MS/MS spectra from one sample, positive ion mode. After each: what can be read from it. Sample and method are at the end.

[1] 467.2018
mass=109.0647;height=4 [C7H9O+] mass=111.0804;height=7 [C7H11O+] mass=117.0545;height=7 [C5H9O3+] mass=121.1011;height=8 [C9H13+] mass=136.0392;height=11 [C7H6NO2+] mass=139.1116;height=10 [C9H15O+] mass=164.0341;height=32 [C8H6NO3+] mass=167.1066;height=19 [C10H15O2+] mass=182.0447;height=6 [C8H8NO4+] mass=185.1171;height=100 [C10H17O3+] mass=186.1204;height=7 mass=209.0919;height=6 [C10H13N2O3+] mass=237.0868;height=65 [C11H13N2O4+] mass=238.0903;height=4 mass=265.0817;height=48 [C12H13N2O5+] mass=266.0855;height=4
Interpretation: Ion C22H31N2O9+, likely [M+H]+ of C22H30N2O9; structure open. Elutes at 262 s.

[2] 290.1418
mass=109.1011;height=4 [C8H13+] mass=118.0319;height=10 [C4H8NOS+] mass=122.0269;height=100 [C3H8NO2S+] mass=127.1116;height=22 [C8H15O+] mass=130.0498;height=4 [C5H8NO3+] mass=146.0269;height=14 [C5H8NO2S+] mass=159.0837;height=5 [C8H15OS+] mass=164.0374;height=62 [C5H10NO3S+] mass=169.0857;height=5 [C9H13O3+]
Interpretation: Ion C13H24NO4S+, likely [M+H]+ of C13H23NO4S; structure open. Class: Carboxylic acids and derivatives. Elutes at 267 s.

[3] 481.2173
mass=123.0802;height=5 [C8H11O+] mass=135.1166;height=6 [C10H15+] mass=136.0392;height=18 [C7H6NO2+] mass=153.1271;height=4 [C10H17O+] mass=154.0498;height=4 [C7H8NO3+] mass=163.1117;height=5 [C11H15O+] mass=164.0341;height=63 [C8H6NO3+] mass=181.1223;height=15 [C11H17O2+] mass=182.0447;height=13 [C8H8NO4+] mass=199.1327;height=45 [C11H19O3+] mass=209.0920;height=16 [C10H13N2O3+] mass=219.0766;height=7 [C11H11N2O3+] mass=237.0869;height=100 [C11H13N2O4+] mass=238.0904;height=6 mass=265.0818;height=70 [C12H13N2O5+] mass=266.0860;height=4
Interpretation: Ion C23H33N2O9+, likely [M+H]+ of C23H32N2O9; structure open. Elutes at 285 s.

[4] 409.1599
mass=136.0392;height=26 [C7H6NO2+] mass=154.0498;height=7 [C7H8NO3+] mass=164.0342;height=96 [C8H6NO3+] mass=182.0447;height=21 [C8H8NO4+] mass=209.0919;height=26 [C10H13N2O3+] mass=219.0764;height=11 [C11H11N2O3+] mass=221.0555;height=5 [C10H9N2O4+] mass=237.0869;height=100 [C11H13N2O4+] mass=238.0904;height=6 mass=265.0818;height=38 [C12H13N2O5+] mass=363.1550;height=6 [C18H23N2O6+ loss of CH2O2]
Interpretation: Ion C19H25N2O8+, likely [M+H]+ of C19H24N2O8; structure open. Class: Benzene and substituted derivatives. Elutes at 290 s.
Chance of each structure for C19H24N2O8 [M+H]+: CCC1C(=O)OC(C)C(NC(=O)c2cccc(NC=O)c2O)C(=O)OC(C)C1O, p=56%; CCC1OC(=O)C(NC(=O)c2cccc(NC=O)c2O)C(C)OC(=O)C(C)C1O (in silico), p=3%; other, p=41%

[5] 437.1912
mass=136.0392;height=29 [C7H6NO2+] mass=154.0497;height=6 [C7H8NO3+] mass=164.0341;height=91 [C8H6NO3+] mass=165.0374;height=5 mass=182.0447;height=17 [C8H8NO4+] mass=209.0919;height=25 [C10H13N2O3+] mass=219.0764;height=11 [C11H11N2O3+] mass=221.0555;height=5 [C10H9N2O4+] mass=237.0868;height=100 [C11H13N2O4+] mass=238.0904;height=7 mass=265.0817;height=36 [C12H13N2O5+] mass=391.1859;height=5 [C20H27N2O6+ loss of CH2O2]
Interpretation: Ion C21H29N2O8+, likely [M+H]+ of C21H28N2O8; structure open. Elutes at 357 s.
Chance of each structure for C21H28N2O8 [M+H]+: Deisovalerylblastmycin, CCCCC1C(=O)OC(C)C(NC(=O)c2cccc(NC=O)c2O)C(=O)OC(C)C1O, p=49%; other, p=51%

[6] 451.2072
mass=136.0392;height=23 [C7H6NO2+] mass=154.0498;height=6 [C7H8NO3+] mass=164.0341;height=90 [C8H6NO3+] mass=182.0447;height=18 [C8H8NO4+] mass=209.0920;height=26 [C10H13N2O3+] mass=219.0764;height=10 [C11H11N2O3+] mass=221.0557;height=5 [C10H9N2O4+] mass=237.0869;height=100 [C11H13N2O4+] mass=238.0905;height=5 mass=265.0818;height=40 [C12H13N2O5+] mass=405.2021;height=5 [C21H29N2O6+ loss of CH2O2]
Interpretation: Ion C22H31N2O8+, likely [M+H]+ of C22H30N2O8; structure open. Elutes at 384 s.
Chance of each structure for C22H30N2O8 [M+H]+: Urauchimycin A, CCC(C)CC1C(=O)OC(C)C(NC(=O)c2cccc(NC=O)c2O)C(=O)OC(C)C1O, p=16%; Urauchimycin B, CC(C)CCC1C(=O)OC(C)C(NC(=O)c2cccc(NC=O)c2O)C(=O)OC(C)C1O, p=11%; Kitamycin C, CCCCCC1C(=O)OC(C)C(NC(=O)c2cccc(NC=O)c2O)C(=O)OC(C)C1O, p=7%; other, p=66%

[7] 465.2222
mass=136.0392;height=19 [C7H6NO2+] mass=154.0497;height=5 [C7H8NO3+] mass=164.0341;height=80 [C8H6NO3+] mass=182.0447;height=16 [C8H8NO4+] mass=209.0919;height=26 [C10H13N2O3+] mass=219.0764;height=11 [C11H11N2O3+] mass=221.0556;height=6 [C10H9N2O4+] mass=237.0869;height=100 [C11H13N2O4+] mass=238.0901;height=6 mass=265.0817;height=43 [C12H13N2O5+]
Interpretation: Ion C23H33N2O8+, likely [M+H]+ of C23H32N2O8; structure open. Elutes at 411 s.

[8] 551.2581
mass=136.0392;height=7 [C7H6NO2+] mass=164.0341;height=17 [C8H6NO3+] mass=169.1222;height=5 [C10H17O2+] mass=209.0919;height=5 [C10H13N2O3+] mass=237.0869;height=100 [C11H13N2O4+] mass=238.0901;height=6 mass=265.0817;height=76 [C12H13N2O5+] mass=266.0849;height=5
Interpretation: The ion is C27H39N2O10+. Elutes at 425 s.

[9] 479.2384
mass=136.0392;height=12 [C7H6NO2+] mass=164.0341;height=47 [C8H6NO3+] mass=182.0447;height=10 mass=209.0919;height=14 [C10H13N2O3+] mass=219.0763;height=6 [C11H11N2O3+] mass=237.0869;height=100 [C11H13N2O4+] mass=238.0905;height=6 mass=265.0817;height=45 [C12H13N2O5+]
Interpretation: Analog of Antimycin A4 (CCCCC1C(=O)OC(C)C(NC(=O)c2cccc(NC=O)c2O)C(=O)OC(C)C1OC(=O)CCC); mass difference -27.9949, -CO. Ion C24H35N2O8+, neutral C24H34N2O8. The scaffold is a hypothesis. Elutes at 430 s.

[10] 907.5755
mass=123.0803;height=4 [C8H11O+] mass=282.2788;height=5 [C18H36NO+] mass=313.2735;height=100 [C19H37O3+] mass=314.2769;height=9 mass=393.2397;height=12 mass=436.2820;height=21 [C21H43NO6P+] mass=454.2917;height=11 [C21H45NO7P+]
Interpretation: The ion is C42H89N2O14P2+. Elutes at 432 s.

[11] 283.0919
mass=102.0549;height=14 [C4H8NO2+] mass=109.1011;height=7 [C8H13+] mass=113.0594;height=4 [C6H9O2+] mass=120.0654;height=6 [C4H10NO3+] mass=121.1011;height=4 [C9H13+] mass=123.0804;height=21 [C8H11O+] mass=136.0393;height=36 [C7H6NO2+] mass=137.0960;height=5 [C9H13O+] mass=154.0498;height=7 [C7H8NO3+] mass=164.0341;height=100 [C8H6NO3+] mass=166.9855;height=4 mass=169.0856;height=5 [C9H13O3+] mass=182.0447;height=24 [C8H8NO4+] mass=237.0867;height=18 [C11H13N2O4+ loss of CH2O2] mass=242.2839;height=6 mass=243.1353;height=4 mass=265.0813;height=9 [C12H13N2O5+ loss of H2O]
Interpretation: The ion is C12H15N2O6+. Elutes at 436 s.

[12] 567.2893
mass=102.0549;height=28 [C4H8NO2+] mass=111.0804;height=4 [C7H11O+] mass=120.0654;height=10 [C4H10NO3+] mass=123.0803;height=5 [C8H11O+] mass=136.0392;height=23 [C7H6NO2+] mass=154.0499;height=7 [C7H8NO3+] mass=155.0103;height=13 mass=164.0341;height=100 [C8H6NO3+] mass=165.0376;height=4 mass=182.0447;height=20 [C8H8NO4+] mass=183.1380;height=5 [C11H19O2+] mass=195.1122;height=4 [C10H15N2O2+] mass=237.0868;height=50 [C11H13N2O4+] mass=251.1025;height=26 [C12H15N2O4+] mass=255.0970;height=5 [C11H15N2O5+] mass=265.0817;height=56 [C12H13N2O5+] mass=266.0858;height=4 mass=279.0974;height=23 [C13H15N2O5+] mass=283.0922;height=27 [C12H15N2O6+] mass=325.2735;height=11 [C20H37O3+]
Interpretation: Ion C28H43N2O10+, likely [M+H]+ of C28H42N2O10; structure open. Elutes at 437 s.

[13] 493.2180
mass=136.0392;height=6 [C7H6NO2+] mass=164.0342;height=14 [C8H6NO3+] mass=237.0869;height=100 [C11H13N2O4+] mass=238.0906;height=6 mass=265.0818;height=52 [C12H13N2O5+]
Interpretation: The ion is C24H33N2O9+. Elutes at 443 s.

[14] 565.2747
mass=123.0802;height=4 [C8H11O+] mass=136.0392;height=8 [C7H6NO2+] mass=164.0341;height=35 [C8H6NO3+] mass=182.0448;height=7 [C8H8NO4+] mass=183.1379;height=11 [C11H19O2+] mass=209.0919;height=6 [C10H13N2O3+] mass=219.0765;height=6 [C11H11N2O3+] mass=237.0869;height=100 [C11H13N2O4+] mass=238.0904;height=5 mass=247.0712;height=12 [C12H11N2O4+] mass=265.0818;height=73 [C12H13N2O5+] mass=266.0856;height=6
Interpretation: The ion is C28H41N2O10+. Elutes at 444 s.

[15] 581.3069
mass=102.0549;height=30 [C4H8NO2+] mass=120.0654;height=9 [C4H10NO3+] mass=123.0803;height=7 [C8H11O+] mass=136.0391;height=21 [C7H6NO2+] mass=154.0496;height=6 [C7H8NO3+] mass=155.0103;height=26 mass=164.0341;height=100 [C8H6NO3+] mass=165.0376;height=5 mass=182.0448;height=18 [C8H8NO4+] mass=237.0869;height=47 [C11H13N2O4+] mass=255.0974;height=6 [C11H15N2O5+] mass=265.0818;height=61 [C12H13N2O5+] mass=265.2523;height=6 [C18H33O+] mass=266.0849;height=5 mass=283.0923;height=28 [C12H15N2O6+] mass=339.2894;height=28 [C21H39O3+] mass=340.2927;height=5
Interpretation: Ion C29H45N2O10+, likely [M+H]+ of C29H44N2O10; structure open. Class: Carboxylic acids and derivatives. Elutes at 446 s.

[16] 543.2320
mass=109.0647;height=5 mass=109.1011;height=7 mass=113.0597;height=6 mass=121.1010;height=4 mass=123.0415;height=10 mass=123.0805;height=13 mass=137.0959;height=5 mass=139.0751;height=5 mass=181.0832;height=5 mass=186.0161;height=62 [C8H5NNaO3+] mass=195.0991;height=4 mass=209.0786;height=5 mass=215.0792;height=6 [C10H12N2NaO2+] mass=243.0739;height=100 [C11H12N2NaO3+] mass=244.0771;height=6 mass=259.0686;height=15 [C11H12N2NaO4+] mass=279.1559;height=10 mass=283.1155;height=4 mass=287.0635;height=36 [C12H12N2NaO5+] mass=380.2038;height=16 [C18H31NNaO6+] mass=381.2072;height=4 mass=543.2332;height=5 [C26H36N2NaO9+ (precursor)]
Interpretation: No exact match. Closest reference: Antimycin A, CCCCCCC1C(=O)OC(C)C(NC(=O)c2cccc(NC=O)c2O)C(=O)OC(C)C1OC(=O)CC(C)C ([M+Na]+ 571.2626), shifted by -28.0313 (-C2H4). Ion C26H36N2NaO9+, neutral C26H36N2O9. Treat the relationship as a lead only. Elutes at 464 s.

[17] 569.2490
mass=136.0392;height=8 [C7H6NO2+] mass=164.0341;height=20 [C8H6NO3+] mass=182.0447;height=4 [C8H8NO4+] mass=209.0919;height=5 [C10H13N2O3+] mass=237.0868;height=100 [C11H13N2O4+] mass=238.0904;height=7 mass=265.0817;height=56 [C12H13N2O5+] mass=266.0852;height=4
Interpretation: The ion is C30H37N2O9+. Elutes at 466 s.

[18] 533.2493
mass=136.0392;height=6 [C7H6NO2+] mass=164.0342;height=11 [C8H6NO3+] mass=237.0869;height=100 [C11H13N2O4+] mass=238.0905;height=6 mass=265.0818;height=59 [C12H13N2O5+] mass=266.0854;height=5
Interpretation: The ion is C27H37N2O9+. Elutes at 468 s.

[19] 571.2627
mass=123.0416;height=7 mass=133.0858;height=18 mass=177.1118;height=6 mass=186.0160;height=61 [C8H5NNaO3+] mass=243.0739;height=100 [C11H12N2NaO3+] mass=244.0772;height=5 mass=259.0688;height=12 [C11H12N2NaO4+] mass=287.0635;height=38 [C12H12N2NaO5+] mass=307.1875;height=10 mass=408.2352;height=16 [C20H35NNaO6+] mass=571.2645;height=7 [C28H40N2NaO9+ (precursor)]
Interpretation: Putatively Antimycin A (C28H40N2O9, [M+Na]+): O=C(CC(C)C)OC1C(C)OC(=O)C(NC(=O)c2cccc(NC=O)c2O)C(C)OC(=O)C1CCCCCC. Elutes at 483 s.

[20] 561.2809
mass=136.0391;height=6 [C7H6NO2+] mass=164.0340;height=12 [C8H6NO3+] mass=237.0867;height=100 [C11H13N2O4+] mass=238.0903;height=6 mass=265.0816;height=65 [C12H13N2O5+] mass=266.0852;height=5
Interpretation: The ion is C29H41N2O9+. Elutes at 488 s.

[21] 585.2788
mass=123.0416;height=8 [C5H8NaO2+] mass=133.0858;height=32 [C6H13O3+] mass=177.1121;height=12 [C8H17O4+] mass=186.0161;height=65 [C8H5NNaO3+] mass=215.0788;height=5 [C10H12N2NaO2+] mass=243.0740;height=100 [C11H12N2NaO3+] mass=244.0779;height=6 mass=259.0689;height=10 [C11H12N2NaO4+] mass=287.0638;height=42 [C12H12N2NaO5+] mass=321.2034;height=11 mass=422.2510;height=17 [C21H37NNaO6+] mass=585.2791;height=10 [C29H42N2NaO9+ (precursor)]
Interpretation: The ion is C29H42N2NaO9+. Class: Benzene and substituted derivatives. Elutes at 492 s.

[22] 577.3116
mass=136.0392;height=7 [C7H6NO2+] mass=164.0341;height=18 [C8H6NO3+] mass=209.0919;height=5 [C10H13N2O3+] mass=237.0868;height=100 [C11H13N2O4+] mass=238.0904;height=6 mass=265.0817;height=63 [C12H13N2O5+] mass=266.0853;height=4
Interpretation: The ion is C30H45N2O9+. Elutes at 499 s.

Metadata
Organism or sample type: Streptomyces sp.
Acquired on: Q Exactive
This injection: material: culture extract; method: C18 reversed phase, positive mode DDA, Q Exactive; extract: methanol; time: 14 days; medium: ISP-2 agar
Study: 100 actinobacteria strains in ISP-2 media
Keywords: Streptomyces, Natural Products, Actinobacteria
